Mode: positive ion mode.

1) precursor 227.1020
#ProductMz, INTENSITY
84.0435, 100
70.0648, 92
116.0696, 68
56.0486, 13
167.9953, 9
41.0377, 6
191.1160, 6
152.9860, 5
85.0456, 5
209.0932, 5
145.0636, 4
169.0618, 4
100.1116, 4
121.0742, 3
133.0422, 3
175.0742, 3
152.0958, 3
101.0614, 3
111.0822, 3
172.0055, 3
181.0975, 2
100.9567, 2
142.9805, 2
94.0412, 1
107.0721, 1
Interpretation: Level 3: C10H14N2O4 | [M+H]+ | PyroGlu-Pro or isomer | O=C1CCC(C(=O)N2CCCC2C(=O)O)N1. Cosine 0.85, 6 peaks. Observed at 39 s.
Annotated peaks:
- m/z 209.0932 C10H13N2O3+ (loss of H2O)
- m/z 181.0975 C9H13N2O2+ (loss of CH2O2)
- m/z 116.0696 C5H10NO2+ (loss of C5H5NO2)
- m/z 84.0435 C4H6NO+ (loss of C6H9NO3)
- m/z 70.0648 C4H8N+ (loss of C6H7NO4)
- m/z 56.0486 C3H6N+ (loss of C7H9NO4)

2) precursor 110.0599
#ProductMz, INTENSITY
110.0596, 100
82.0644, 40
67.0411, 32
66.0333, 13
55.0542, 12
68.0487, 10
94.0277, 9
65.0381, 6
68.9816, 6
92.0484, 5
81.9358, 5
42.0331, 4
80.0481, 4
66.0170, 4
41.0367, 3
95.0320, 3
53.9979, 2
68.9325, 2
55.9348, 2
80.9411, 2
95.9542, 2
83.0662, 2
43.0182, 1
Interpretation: The ion is C6H8NO+. Observed at 25 s.
Annotated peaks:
- m/z 110.0596 precursor
- m/z 94.0277 C5H4NO+ (loss of CH4)
- m/z 92.0484 C6H6N+ (loss of H2O)
- m/z 82.0644 C5H8N+ (loss of CO)
- m/z 80.0481 C5H6N+ (loss of CH2O)
- m/z 68.0487 C4H6N+ (loss of C2H2O)
- m/z 66.0333 C4H4N+ (loss of C2H4O)
- m/z 65.0381 C5H5+ (loss of CH3NO)
- m/z 55.0542 C4H7+ (loss of C2HNO)
- m/z 53.9979 C2NO+ (loss of C4H8)
- m/z 42.0331 C2H4N+ (loss of C4H4O)
- m/z 41.0367 C3H5+ (loss of C3H3NO)

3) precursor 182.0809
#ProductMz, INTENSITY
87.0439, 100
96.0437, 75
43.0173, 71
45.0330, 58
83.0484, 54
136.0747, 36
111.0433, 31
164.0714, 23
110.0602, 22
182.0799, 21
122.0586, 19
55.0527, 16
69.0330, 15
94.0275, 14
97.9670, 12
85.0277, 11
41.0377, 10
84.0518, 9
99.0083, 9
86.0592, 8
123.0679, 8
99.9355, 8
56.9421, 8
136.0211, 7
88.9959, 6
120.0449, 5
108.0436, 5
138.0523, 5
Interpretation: The ion is C9H12NO3+. Observed at 26 s.
Annotated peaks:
- m/z 182.0799 precursor
- m/z 164.0714 C9H10NO2+ (loss of H2O)
- m/z 136.0747 C8H10NO+ (loss of CH2O2)
- m/z 122.0586 C7H8NO+ (loss of C2H4O2)
- m/z 120.0449 C7H6NO+ (loss of C2H6O2)
- m/z 111.0433 C6H7O2+ (loss of C3H5NO)
- m/z 110.0602 C6H8NO+ (loss of C3H4O2)
- m/z 108.0436 C6H6NO+ (loss of C3H6O2)
- m/z 99.0083 C4H3O3+ (loss of C5H9N)
- m/z 96.0437 C5H6NO+ (loss of C4H6O2)
- m/z 94.0275 C5H4NO+ (loss of C4H8O2)
- m/z 87.0439 C4H7O2+ (loss of C5H5NO)
- m/z 86.0592 C4H8NO+ (loss of C5H4O2)
- m/z 85.0277 C4H5O2+ (loss of C5H7NO)
- m/z 83.0484 C5H7O+ (loss of C4H5NO2)
- m/z 69.0330 C4H5O+ (loss of C5H7NO2)
- m/z 55.0527 C4H7+ (loss of C5H5NO3)
- m/z 45.0330 C2H5O+ (loss of C7H7NO2)
- m/z 43.0173 C2H3O+ (loss of C7H9NO2)
- m/z 41.0377 C3H5+ (loss of C6H7NO3)

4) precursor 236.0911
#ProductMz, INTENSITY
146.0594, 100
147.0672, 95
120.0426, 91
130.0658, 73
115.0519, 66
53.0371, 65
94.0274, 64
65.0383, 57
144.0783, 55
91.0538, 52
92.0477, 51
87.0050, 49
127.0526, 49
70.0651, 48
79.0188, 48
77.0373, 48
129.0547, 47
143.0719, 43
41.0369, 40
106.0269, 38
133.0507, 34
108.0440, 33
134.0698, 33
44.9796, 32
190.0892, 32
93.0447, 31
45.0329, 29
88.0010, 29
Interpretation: Likely formula C12H13NO4 ([M+H]+, ion C12H14NO4+). Observed at 31 s.
Annotated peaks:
- m/z 146.0594 C9H8NO+ (loss of C3H6O3)
- m/z 133.0507 C5H9O4+ (loss of C7H5N)
- m/z 130.0658 C9H8N+ (loss of C3H6O4)
- m/z 129.0547 C6H9O3+ (loss of C6H5NO)
- m/z 127.0526 C10H7+ (loss of C2H7NO4)
- m/z 120.0426 C7H6NO+ (loss of C5H8O3)
- m/z 108.0440 C6H6NO+ (loss of C6H8O3)
- m/z 106.0269 C6H4NO+ (loss of C6H10O3)
- m/z 94.0274 C5H4NO+ (loss of C7H10O3)
- m/z 92.0477 C6H6N+ (loss of C6H8O4)
- m/z 91.0538 C7H7+ (loss of C5H7NO4)
- m/z 88.0010 C2H2NO3+ (loss of C10H12O)
- m/z 79.0188 C5H3O+ (loss of C7H11NO3)
- m/z 77.0373 C6H5+ (loss of C6H9NO4)
- m/z 70.0651 C4H8N+ (loss of C8H6O4)
- m/z 65.0383 C5H5+ (loss of C7H9NO4)
- m/z 53.0371 C4H5+ (loss of C8H9NO4)
- m/z 45.0329 C2H5O+ (loss of C10H9NO3)
- m/z 41.0369 C3H5+ (loss of C9H9NO4)

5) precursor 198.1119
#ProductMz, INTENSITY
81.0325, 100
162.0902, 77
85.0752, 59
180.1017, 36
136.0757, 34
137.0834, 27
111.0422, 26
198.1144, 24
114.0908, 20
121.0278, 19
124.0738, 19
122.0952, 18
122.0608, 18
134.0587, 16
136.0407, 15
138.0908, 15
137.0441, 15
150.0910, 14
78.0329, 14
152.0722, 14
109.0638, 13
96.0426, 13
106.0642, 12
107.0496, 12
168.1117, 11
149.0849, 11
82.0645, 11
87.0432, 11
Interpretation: Likely formula C10H15NO3 ([M+H]+, ion C10H16NO3+). Observed at 28 s.
Annotated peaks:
- m/z 180.1017 C10H14NO2+ (loss of H2O)
- m/z 162.0902 C10H12NO+ (loss of 2 H2O)
- m/z 150.0910 C9H12NO+ (loss of CH4O2)
- m/z 138.0908 C8H12NO+ (loss of C2H4O2)
- m/z 136.0757 C8H10NO+ (loss of C2H6O2)
- m/z 136.0407 C7H6NO2+ (loss of C3H10O)
- m/z 134.0587 C8H8NO+ (loss of C2H8O2)
- m/z 124.0738 C7H10NO+ (loss of C3H6O2)
- m/z 122.0952 C8H12N+ (loss of C2H4O3)
- m/z 122.0608 C7H8NO+ (loss of C3H8O2)
- m/z 121.0278 C7H5O2+ (loss of C3H11NO)
- m/z 114.0908 C6H12NO+ (loss of C4H4O2)
- m/z 111.0422 C6H7O2+ (loss of C4H9NO)
- m/z 109.0638 C7H9O+ (loss of C3H7NO2)
- m/z 107.0496 C7H7O+ (loss of C3H9NO2)
- m/z 106.0642 C7H8N+ (loss of C3H8O3)
- m/z 96.0426 C5H6NO+ (loss of C5H10O2)
- m/z 87.0432 C4H7O2+ (loss of C6H9NO)
- m/z 82.0645 C5H8N+ (loss of C5H8O3)
- m/z 81.0325 C5H5O+ (loss of C5H11NO2)
- m/z 78.0329 C5H4N+ (loss of C5H12O3)

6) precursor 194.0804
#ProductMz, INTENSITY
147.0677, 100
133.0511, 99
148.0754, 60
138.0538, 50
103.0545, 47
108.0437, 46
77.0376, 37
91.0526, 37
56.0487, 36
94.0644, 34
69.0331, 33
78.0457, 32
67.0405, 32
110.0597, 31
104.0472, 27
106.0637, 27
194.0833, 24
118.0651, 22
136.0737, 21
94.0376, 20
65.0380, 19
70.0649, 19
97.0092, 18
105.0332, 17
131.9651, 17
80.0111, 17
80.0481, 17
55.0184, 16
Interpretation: Likely formula C10H11NO3 ([M+H]+, ion C10H12NO3+). Observed at 35 s.
Annotated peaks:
- m/z 148.0754 C9H10NO+ (loss of CH2O2)
- m/z 138.0538 C7H8NO2+ (loss of C3H4O)
- m/z 136.0737 C8H10NO+ (loss of C2H2O2)
- m/z 118.0651 C8H8N+ (loss of C2H4O3)
- m/z 110.0597 C6H8NO+ (loss of C4H4O2)
- m/z 108.0437 C6H6NO+ (loss of C4H6O2)
- m/z 106.0637 C7H8N+ (loss of C3H4O3)
- m/z 105.0332 C7H5O+ (loss of C3H7NO2)
- m/z 103.0545 C8H7+ (loss of C2H5NO3)
- m/z 94.0644 C6H8N+ (loss of C4H4O3)
- m/z 91.0526 C7H7+ (loss of C3H5NO3)
- m/z 80.0481 C5H6N+ (loss of C5H6O3)
- m/z 80.0111 C4H2NO+ (loss of C6H10O2)
- m/z 77.0376 C6H5+ (loss of C4H7NO3)
- m/z 70.0649 C4H8N+ (loss of C6H4O3)
- m/z 69.0331 C4H5O+ (loss of C6H7NO2)
- m/z 65.0380 C5H5+ (loss of C5H7NO3)
- m/z 56.0487 C3H6N+ (loss of C7H6O3)
- m/z 55.0184 C3H3O+ (loss of C7H9NO2)

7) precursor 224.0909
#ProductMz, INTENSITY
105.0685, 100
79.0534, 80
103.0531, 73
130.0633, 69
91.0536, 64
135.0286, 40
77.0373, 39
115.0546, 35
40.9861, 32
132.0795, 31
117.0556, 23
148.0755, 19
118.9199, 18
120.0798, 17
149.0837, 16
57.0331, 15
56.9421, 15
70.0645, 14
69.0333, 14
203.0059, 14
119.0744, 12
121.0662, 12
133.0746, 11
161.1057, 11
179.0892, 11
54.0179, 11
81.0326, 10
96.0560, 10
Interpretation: Likely formula C11H13NO4 ([M+H]+, ion C11H14NO4+). Observed at 31 s.
Annotated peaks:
- m/z 148.0755 C9H10NO+ (loss of C2H4O3)
- m/z 132.0795 C9H10N+ (loss of C2H4O4)
- m/z 130.0633 C9H8N+ (loss of C2H6O4)
- m/z 121.0662 C8H9O+ (loss of C3H5NO3)
- m/z 120.0798 C8H10N+ (loss of C3H4O4)
- m/z 117.0556 C5H9O3+ (loss of C6H5NO)
- m/z 115.0546 C9H7+ (loss of C2H7NO4)
- m/z 105.0685 C8H9+ (loss of C3H5NO4)
- m/z 103.0531 C8H7+ (loss of C3H7NO4)
- m/z 91.0536 C7H7+ (loss of C4H7NO4)
- m/z 81.0326 C5H5O+ (loss of C6H9NO3)
- m/z 79.0534 C6H7+ (loss of C5H7NO4)
- m/z 77.0373 C6H5+ (loss of C5H9NO4)
- m/z 70.0645 C4H8N+ (loss of C7H6O4)
- m/z 69.0333 C4H5O+ (loss of C7H9NO3)
- m/z 57.0331 C3H5O+ (loss of C8H9NO3)

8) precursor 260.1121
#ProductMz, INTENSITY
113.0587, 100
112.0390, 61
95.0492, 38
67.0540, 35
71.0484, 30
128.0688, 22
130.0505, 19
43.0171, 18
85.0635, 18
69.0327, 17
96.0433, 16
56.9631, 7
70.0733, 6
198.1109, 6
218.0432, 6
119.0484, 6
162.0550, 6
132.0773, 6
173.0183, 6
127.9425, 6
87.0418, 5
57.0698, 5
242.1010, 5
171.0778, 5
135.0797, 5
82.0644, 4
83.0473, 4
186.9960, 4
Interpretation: Best ion formula, uncertain: C11H18NO6+. Observed at 35 s.
Annotated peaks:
- m/z 242.1010 C11H16NO5+ (loss of H2O)
- m/z 198.1109 C10H16NO3+ (loss of CH2O3)
- m/z 162.0550 C9H8NO2+ (loss of C2H10O4)
- m/z 135.0797 C9H11O+ (loss of C2H7NO5)
- m/z 130.0505 C5H8NO3+ (loss of C6H10O3)
- m/z 128.0688 C6H10NO2+ (loss of C5H8O4)
- m/z 119.0484 C8H7O+ (loss of C3H11NO5)
- m/z 113.0587 C6H9O2+ (loss of C5H9NO4)
- m/z 112.0390 C5H6NO2+ (loss of C6H12O4)
- m/z 96.0433 C5H6NO+ (loss of C6H12O5)
- m/z 95.0492 C6H7O+ (loss of C5H11NO5)
- m/z 85.0635 C5H9O+ (loss of C6H9NO5)
- m/z 83.0473 C5H7O+ (loss of C6H11NO5)
- m/z 82.0644 C5H8N+ (loss of C6H10O6)
- m/z 71.0484 C4H7O+ (loss of C7H11NO5)
- m/z 69.0327 C4H5O+ (loss of C7H13NO5)
- m/z 67.0540 C5H7+ (loss of C6H11NO6)
- m/z 57.0698 C4H9+
- m/z 43.0171 C2H3O+

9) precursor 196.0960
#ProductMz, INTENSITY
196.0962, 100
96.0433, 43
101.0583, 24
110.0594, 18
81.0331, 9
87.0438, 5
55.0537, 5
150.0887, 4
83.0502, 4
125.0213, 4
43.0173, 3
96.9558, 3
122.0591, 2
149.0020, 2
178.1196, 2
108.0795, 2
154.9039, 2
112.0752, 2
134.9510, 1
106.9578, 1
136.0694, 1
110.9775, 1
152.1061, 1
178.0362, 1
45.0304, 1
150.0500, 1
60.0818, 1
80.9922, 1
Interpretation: The ion is C10H14NO3+. Observed at 30 s.
Annotated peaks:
- m/z 196.0962 precursor
- m/z 125.0213 C6H5O3+ (loss of C4H9N)
- m/z 122.0591 C7H8NO+ (loss of C3H6O2)
- m/z 110.0594 C6H8NO+ (loss of C4H6O2)
- m/z 108.0795 C7H10N+ (loss of C3H4O3)
- m/z 101.0583 C5H9O2+ (loss of C5H5NO)
- m/z 96.0433 C5H6NO+ (loss of C5H8O2)
- m/z 87.0438 C4H7O2+ (loss of C6H7NO)
- m/z 83.0502 C5H7O+ (loss of C5H7NO2)
- m/z 81.0331 C5H5O+ (loss of C5H9NO2)
- m/z 55.0537 C4H7+ (loss of C6H7NO3)
- m/z 43.0173 C2H3O+ (loss of C8H11NO2)
Candidates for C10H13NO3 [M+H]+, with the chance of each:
- 5-(4-oxo-1-pyridinyl)pentanoic acid, O=C(O)CCCCn1ccc(=O)cc1: 0.13
- O=C([O-])CCCC[n+]1cccc(O)c1 (in silico): 0.03
- something else: 0.84

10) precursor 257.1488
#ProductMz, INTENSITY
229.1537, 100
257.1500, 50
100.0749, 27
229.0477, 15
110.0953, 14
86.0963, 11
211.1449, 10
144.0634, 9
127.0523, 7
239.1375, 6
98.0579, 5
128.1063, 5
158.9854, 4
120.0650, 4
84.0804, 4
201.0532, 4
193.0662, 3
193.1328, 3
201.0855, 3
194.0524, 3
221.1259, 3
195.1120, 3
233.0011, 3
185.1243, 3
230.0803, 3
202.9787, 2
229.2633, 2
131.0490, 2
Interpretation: Likely formula C12H20N2O4 ([M+H]+, ion C12H21N2O4+). Observed at 37 s.
Annotated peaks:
- m/z 257.1500 precursor
- m/z 239.1375 C12H19N2O3+ (loss of H2O)
- m/z 229.1537 C11H21N2O3+ (loss of CO)
- m/z 211.1449 C11H19N2O2+ (loss of CH2O2)
- m/z 144.0634 C6H10NO3+ (loss of C6H11NO)
- m/z 128.1063 C7H14NO+ (loss of C5H7NO3)
- m/z 127.0523 C10H7+ (loss of C2H14N2O4)
- m/z 110.0953 C7H12N+ (loss of C5H9NO4)
- m/z 100.0749 C5H10NO+ (loss of C7H11NO3)
- m/z 98.0579 C5H8NO+ (loss of C7H13NO3)
- m/z 86.0963 C5H12N+ (loss of C7H9NO4)

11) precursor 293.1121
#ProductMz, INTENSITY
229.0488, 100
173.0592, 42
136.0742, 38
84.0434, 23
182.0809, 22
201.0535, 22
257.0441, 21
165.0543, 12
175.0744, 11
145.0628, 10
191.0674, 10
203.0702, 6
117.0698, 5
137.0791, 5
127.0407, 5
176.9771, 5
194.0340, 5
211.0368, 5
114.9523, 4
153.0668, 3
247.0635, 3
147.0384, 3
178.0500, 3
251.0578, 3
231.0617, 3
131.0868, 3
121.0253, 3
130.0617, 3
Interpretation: Level 4: C14H16N2O5 | [M+H]+. Observed at 42 s.
Annotated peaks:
- m/z 229.0488 C13H9O4+ (loss of CH8N2O)
- m/z 203.0702 C12H11O3+ (loss of C2H6N2O2)
- m/z 201.0535 C12H9O3+ (loss of C2H8N2O2)
- m/z 191.0674 C6H11N2O5+ (loss of C8H6)
- m/z 182.0809 C9H12NO3+ (loss of C5H5NO2)
- m/z 175.0744 C11H11O2+ (loss of C3H6N2O3)
- m/z 173.0592 C11H9O2+ (loss of C3H8N2O3)
- m/z 165.0543 C9H9O3+ (loss of C5H8N2O2)
- m/z 145.0628 C10H9O+ (loss of C4H8N2O4)
- m/z 136.0742 C8H10NO+ (loss of C6H7NO4)
- m/z 117.0698 C9H9+ (loss of C5H8N2O5)
- m/z 84.0434 C4H6NO+

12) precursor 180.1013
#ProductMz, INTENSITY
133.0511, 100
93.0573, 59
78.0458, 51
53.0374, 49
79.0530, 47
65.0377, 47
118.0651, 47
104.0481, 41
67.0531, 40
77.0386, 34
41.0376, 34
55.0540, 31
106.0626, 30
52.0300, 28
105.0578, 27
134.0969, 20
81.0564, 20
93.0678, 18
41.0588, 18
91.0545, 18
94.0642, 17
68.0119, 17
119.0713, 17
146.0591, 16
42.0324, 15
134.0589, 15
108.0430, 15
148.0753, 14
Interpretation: Likely formula C10H13NO2 ([M+H]+, ion C10H14NO2+). Observed at 38 s.
Annotated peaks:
- m/z 148.0753 C9H10NO+ (loss of CH4O)
- m/z 146.0591 C9H8NO+ (loss of CH6O)
- m/z 134.0969 C9H12N+ (loss of CH2O2)
- m/z 134.0589 C8H8NO+ (loss of C2H6O)
- m/z 118.0651 C8H8N+ (loss of C2H6O2)
- m/z 108.0430 C6H6NO+ (loss of C4H8O)
- m/z 104.0481 C7H6N+ (loss of C3H8O2)
- m/z 94.0642 C6H8N+ (loss of C4H6O2)
- m/z 93.0678 C7H9+ (loss of C3H5NO2)
- m/z 91.0545 C7H7+ (loss of C3H7NO2)
- m/z 79.0530 C6H7+ (loss of C4H7NO2)
- m/z 77.0386 C6H5+ (loss of C4H9NO2)
- m/z 68.0119 C3H2NO+ (loss of C7H12O)
- m/z 67.0531 C5H7+ (loss of C5H7NO2)
- m/z 65.0377 C5H5+ (loss of C5H9NO2)
- m/z 55.0540 C4H7+ (loss of C6H7NO2)
- m/z 53.0374 C4H5+ (loss of C6H9NO2)
- m/z 42.0324 C2H4N+ (loss of C8H10O2)
- m/z 41.0376 C3H5+ (loss of C7H9NO2)
Candidates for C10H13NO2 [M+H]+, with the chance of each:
- fusaric acid, CCCCc1ccc(C(=O)O)nc1: 0.17
- 6-cyclopentyl-1-hydroxypyridin-2-one, O=c1cccc(C2CCCC2)n1O: 0.05
- CCC1CCc2occc2C1=NO: 0.04
- something else: 0.74

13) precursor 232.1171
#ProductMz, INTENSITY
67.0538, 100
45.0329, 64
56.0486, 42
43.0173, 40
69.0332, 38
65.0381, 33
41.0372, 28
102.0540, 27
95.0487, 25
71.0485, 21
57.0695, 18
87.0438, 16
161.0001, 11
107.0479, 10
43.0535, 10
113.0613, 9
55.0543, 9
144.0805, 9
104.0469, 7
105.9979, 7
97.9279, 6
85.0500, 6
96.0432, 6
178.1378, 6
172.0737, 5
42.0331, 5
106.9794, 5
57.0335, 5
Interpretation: Likely formula C10H17NO5 ([M+H]+, ion C10H18NO5+). Observed at 47 s.
Annotated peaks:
- m/z 113.0613 C6H9O2+ (loss of C4H9NO3)
- m/z 107.0479 C7H7O+ (loss of C3H11NO4)
- m/z 102.0540 C4H8NO2+ (loss of C6H10O3)
- m/z 96.0432 C5H6NO+ (loss of C5H12O4)
- m/z 95.0487 C6H7O+ (loss of C4H11NO4)
- m/z 87.0438 C4H7O2+ (loss of C6H11NO3)
- m/z 71.0485 C4H7O+ (loss of C6H11NO4)
- m/z 69.0332 C4H5O+ (loss of C6H13NO4)
- m/z 67.0538 C5H7+ (loss of C5H11NO5)
- m/z 65.0381 C5H5+ (loss of C5H13NO5)
- m/z 57.0695 C4H9+ (loss of C6H9NO5)
- m/z 57.0335 C3H5O+ (loss of C7H13NO4)
- m/z 56.0486 C3H6N+ (loss of C7H12O5)
- m/z 55.0543 C4H7+ (loss of C6H11NO5)
- m/z 45.0329 C2H5O+ (loss of C8H13NO4)
- m/z 43.0535 C3H7+ (loss of C7H11NO5)
- m/z 43.0173 C2H3O+ (loss of C8H15NO4)
- m/z 42.0331 C2H4N+ (loss of C8H14O5)
- m/z 41.0372 C3H5+ (loss of C7H13NO5)
Candidates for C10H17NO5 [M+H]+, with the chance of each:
- CC(=CC(=O)N(O)CCCC(=O)O)CCO (in silico): 0.15
- something else: 0.85

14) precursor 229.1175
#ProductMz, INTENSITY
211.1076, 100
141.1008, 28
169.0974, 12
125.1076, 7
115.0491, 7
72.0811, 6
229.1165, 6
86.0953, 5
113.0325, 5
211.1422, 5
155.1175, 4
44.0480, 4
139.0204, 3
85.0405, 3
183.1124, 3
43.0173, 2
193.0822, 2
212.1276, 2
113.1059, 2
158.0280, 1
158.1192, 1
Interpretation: Likely formula C10H16N2O4 ([M+H]+, ion C10H17N2O4+). Observed at 44 s.
Annotated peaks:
- m/z 229.1165 precursor
- m/z 211.1076 C10H15N2O3+ (loss of H2O)
- m/z 169.0974 C8H13N2O2+ (loss of C2H4O2)
- m/z 141.1008 C7H13N2O+ (loss of C3H4O3)
- m/z 125.1076 C7H13N2+ (loss of C3H4O4)
- m/z 115.0491 C4H7N2O2+ (loss of C6H10O2)
- m/z 113.0325 C4H5N2O2+ (loss of C6H12O2)
- m/z 86.0953 C5H12N+ (loss of C5H5NO4)
- m/z 72.0811 C4H10N+ (loss of C6H7NO4)
Candidates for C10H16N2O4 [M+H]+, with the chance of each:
- CC(C)CC1NC(=O)C(CC(=O)O)NC1=O: 0.21
- 2-(5-butan-2-yl-3,6-dioxopiperazin-2-yl)acetic acid, CCC(C)C1NC(=O)C(CC(=O)O)NC1=O (in silico): 0.04
- something else: 0.75

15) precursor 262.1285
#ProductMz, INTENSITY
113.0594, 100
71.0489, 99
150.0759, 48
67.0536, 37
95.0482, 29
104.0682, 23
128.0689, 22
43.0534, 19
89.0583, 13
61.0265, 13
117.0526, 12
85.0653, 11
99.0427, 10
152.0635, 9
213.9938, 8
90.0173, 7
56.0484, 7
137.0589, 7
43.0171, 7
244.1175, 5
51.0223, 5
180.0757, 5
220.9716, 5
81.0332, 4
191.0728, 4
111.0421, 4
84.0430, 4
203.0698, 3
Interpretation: Likely formula C11H19NO6 ([M+H]+, ion C11H20NO6+). Observed at 38 s.
Annotated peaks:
- m/z 244.1175 C11H18NO5+ (loss of H2O)
- m/z 150.0759 C5H12NO4+ (loss of C6H8O2)
- m/z 137.0589 C8H9O2+ (loss of C3H11NO4)
- m/z 128.0689 C6H10NO2+ (loss of C5H10O4)
- m/z 117.0526 C5H9O3+ (loss of C6H11NO3)
- m/z 113.0594 C6H9O2+ (loss of C5H11NO4)
- m/z 99.0427 C5H7O2+ (loss of C6H13NO4)
- m/z 95.0482 C6H7O+ (loss of C5H13NO5)
- m/z 90.0173 C2H4NO3+ (loss of C9H16O3)
- m/z 89.0583 C4H9O2+ (loss of C7H11NO4)
- m/z 85.0653 C5H9O+ (loss of C6H11NO5)
- m/z 71.0489 C4H7O+ (loss of C7H13NO5)
- m/z 67.0536 C5H7+ (loss of C6H13NO6)
- m/z 61.0265 C2H5O2+
- m/z 56.0484 C3H6N+
- m/z 51.0223 C4H3+
- m/z 43.0534 C3H7+
- m/z 43.0171 C2H3O+
Candidates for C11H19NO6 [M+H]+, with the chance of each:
- CC(=CC(=O)N(O)CCCC(O)C(=O)O)CCO (in silico): 0.16
- something else: 0.84

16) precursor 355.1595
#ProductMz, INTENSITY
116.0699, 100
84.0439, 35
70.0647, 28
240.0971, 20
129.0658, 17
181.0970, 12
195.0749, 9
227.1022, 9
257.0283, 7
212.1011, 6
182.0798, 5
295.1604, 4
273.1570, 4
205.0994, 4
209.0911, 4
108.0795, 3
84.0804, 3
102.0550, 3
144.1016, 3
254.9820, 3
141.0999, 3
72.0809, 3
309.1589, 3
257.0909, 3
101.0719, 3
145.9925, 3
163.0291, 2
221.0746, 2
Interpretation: Likely formula C15H22N4O6 ([M+H]+, ion C15H23N4O6+). Observed at 33 s.
Annotated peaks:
- m/z 240.0971 C10H14N3O4+ (loss of C5H9NO2)
- m/z 227.1022 C10H15N2O4+ (loss of C5H8N2O2)
- m/z 212.1011 C9H14N3O3+ (loss of C6H9NO3)
- m/z 195.0749 C9H11N2O3+ (loss of C6H12N2O3)
- m/z 182.0798 C9H12NO3+ (loss of C6H11N3O3)
- m/z 181.0970 C9H13N2O2+ (loss of C6H10N2O4)
- m/z 129.0658 C5H9N2O2+
- m/z 116.0699 C5H10NO2+
- m/z 84.0439 C4H6NO+
- m/z 70.0647 C4H8N+
Candidates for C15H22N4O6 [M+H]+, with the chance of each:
- NC(=O)CCC(NC(=O)C1CCC(=O)N1)C(=O)N1CCCC1C(=O)O (in silico): 0.22
- something else: 0.78

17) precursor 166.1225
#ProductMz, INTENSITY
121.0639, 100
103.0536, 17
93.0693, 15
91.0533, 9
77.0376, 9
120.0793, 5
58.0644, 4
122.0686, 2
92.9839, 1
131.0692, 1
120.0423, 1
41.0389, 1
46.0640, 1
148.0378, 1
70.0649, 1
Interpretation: The ion is C10H16NO+. Observed at 31 s.
Annotated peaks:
- m/z 121.0639 C8H9O+ (loss of C2H7N)
- m/z 120.0793 C8H10N+ (loss of C2H6O)
- m/z 103.0536 C8H7+ (loss of C2H9NO)
- m/z 93.0693 C7H9+ (loss of C3H7NO)
- m/z 91.0533 C7H7+ (loss of C3H9NO)
- m/z 77.0376 C6H5+ (loss of C4H11NO)

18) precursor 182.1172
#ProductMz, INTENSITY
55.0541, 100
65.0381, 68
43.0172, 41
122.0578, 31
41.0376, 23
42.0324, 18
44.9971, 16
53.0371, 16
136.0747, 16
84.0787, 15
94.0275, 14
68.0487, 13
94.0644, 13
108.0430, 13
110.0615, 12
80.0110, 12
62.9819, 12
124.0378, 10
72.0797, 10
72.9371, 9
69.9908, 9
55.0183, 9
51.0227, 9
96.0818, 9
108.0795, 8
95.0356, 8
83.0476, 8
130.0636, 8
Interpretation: Likely formula C10H15NO2 ([M+H]+, ion C10H16NO2+). Observed at 28 s.
Annotated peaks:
- m/z 136.0747 C8H10NO+ (loss of C2H6O)
- m/z 130.0636 C9H8N+ (loss of CH8O2)
- m/z 124.0378 C6H6NO2+ (loss of C4H10)
- m/z 122.0578 C7H8NO+ (loss of C3H8O)
- m/z 110.0615 C6H8NO+ (loss of C4H8O)
- m/z 108.0795 C7H10N+ (loss of C3H6O2)
- m/z 108.0430 C6H6NO+ (loss of C4H10O)
- m/z 96.0818 C6H10N+ (loss of C4H6O2)
- m/z 94.0644 C6H8N+ (loss of C4H8O2)
- m/z 94.0275 C5H4NO+ (loss of C5H12O)
- m/z 84.0787 C5H10N+ (loss of C5H6O2)
- m/z 83.0476 C5H7O+ (loss of C5H9NO)
- m/z 80.0110 C4H2NO+ (loss of C6H14O)
- m/z 72.0797 C4H10N+ (loss of C6H6O2)
- m/z 69.9908 C2NO2+ (loss of C8H16)
- m/z 68.0487 C4H6N+ (loss of C6H10O2)
- m/z 65.0381 C5H5+ (loss of C5H11NO2)
- m/z 55.0541 C4H7+ (loss of C6H9NO2)
- m/z 55.0183 C3H3O+ (loss of C7H13NO)
- m/z 53.0371 C4H5+ (loss of C6H11NO2)
- m/z 51.0227 C4H3+ (loss of C6H13NO2)
- m/z 44.9971 CHO2+ (loss of C9H15N)
- m/z 43.0172 C2H3O+ (loss of C8H13NO)
- m/z 42.0324 C2H4N+ (loss of C8H12O2)
- m/z 41.0376 C3H5+ (loss of C7H11NO2)
Candidates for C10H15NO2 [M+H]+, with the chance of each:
- 5-(1-Pyrrolidinylmethyl)-2-furanmethanol, OCc1ccc(CN2CCCC2)o1: 0.39
- something else: 0.61

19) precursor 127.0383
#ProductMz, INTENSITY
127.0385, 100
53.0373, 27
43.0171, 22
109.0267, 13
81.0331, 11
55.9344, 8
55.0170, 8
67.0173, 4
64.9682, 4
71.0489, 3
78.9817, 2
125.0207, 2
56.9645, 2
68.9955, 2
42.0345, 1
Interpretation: The ion is C6H7O3+. Likely class: Pyrans. Observed at 46 s.
Annotated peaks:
- m/z 127.0385 precursor
- m/z 109.0267 C6H5O2+ (loss of H2O)
- m/z 81.0331 C5H5O+ (loss of CH2O2)
- m/z 71.0489 C4H7O+ (loss of C2O2)
- m/z 68.9955 C3HO2+ (loss of C3H6O)
- m/z 67.0173 C4H3O+ (loss of C2H4O2)
- m/z 55.0170 C3H3O+ (loss of C3H4O2)
- m/z 53.0373 C4H5+ (loss of C2H2O3)
- m/z 43.0171 C2H3O+ (loss of C4H4O2)

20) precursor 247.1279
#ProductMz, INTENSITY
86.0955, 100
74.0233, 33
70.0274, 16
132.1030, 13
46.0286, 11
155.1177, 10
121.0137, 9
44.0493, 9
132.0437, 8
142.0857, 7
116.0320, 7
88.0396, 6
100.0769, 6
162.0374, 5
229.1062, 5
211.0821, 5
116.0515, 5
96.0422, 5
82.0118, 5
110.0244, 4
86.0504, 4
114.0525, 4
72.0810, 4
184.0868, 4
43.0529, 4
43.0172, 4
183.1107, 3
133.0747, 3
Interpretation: Likely formula C10H18N2O5 ([M+H]+, ion C10H19N2O5+). Observed at 34 s.
Annotated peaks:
- m/z 162.0374 C5H8NO5+ (loss of C5H11N)
- m/z 155.1177 C8H15N2O+ (loss of C2H4O4)
- m/z 142.0857 C7H12NO2+ (loss of C3H7NO3)
- m/z 132.1030 C6H14NO2+ (loss of C4H5NO3)
- m/z 132.0437 C8H6NO+ (loss of C2H13NO4)
- m/z 121.0137 C3H5O5+ (loss of C7H14N2)
- m/z 116.0320 C4H6NO3+ (loss of C6H13NO2)
- m/z 110.0244 C5H4NO2+ (loss of C5H15NO3)
- m/z 100.0769 C5H10NO+ (loss of C5H9NO4)
- m/z 96.0422 C5H6NO+ (loss of C5H13NO4)
- m/z 88.0396 C3H6NO2+ (loss of C7H13NO3)
- m/z 86.0955 C5H12N+ (loss of C5H7NO5)
- m/z 74.0233 C2H4NO2+ (loss of C8H15NO3)
- m/z 70.0274 C3H4NO+ (loss of C7H15NO4)
- m/z 46.0286 CH4NO+
- m/z 44.0493 C2H6N+
Candidates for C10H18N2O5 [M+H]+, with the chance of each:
- beta-Aspartylleucine, CC(C)CC(NC(=O)CC(N)C(=O)O)C(=O)O: 0.50
- something else: 0.50

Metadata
Sample origin: Penicillium atrosanguineum
MS platform: 6545 Q-TOF LC/MS
Strain: 34669
Genotype: wild type
Medium: MEA-OX
Extract: methanol 1:1
Time: 11 days
Study: Phoenicin switch: Penicillium atrosanguineum on various growth media dataset 2
Repository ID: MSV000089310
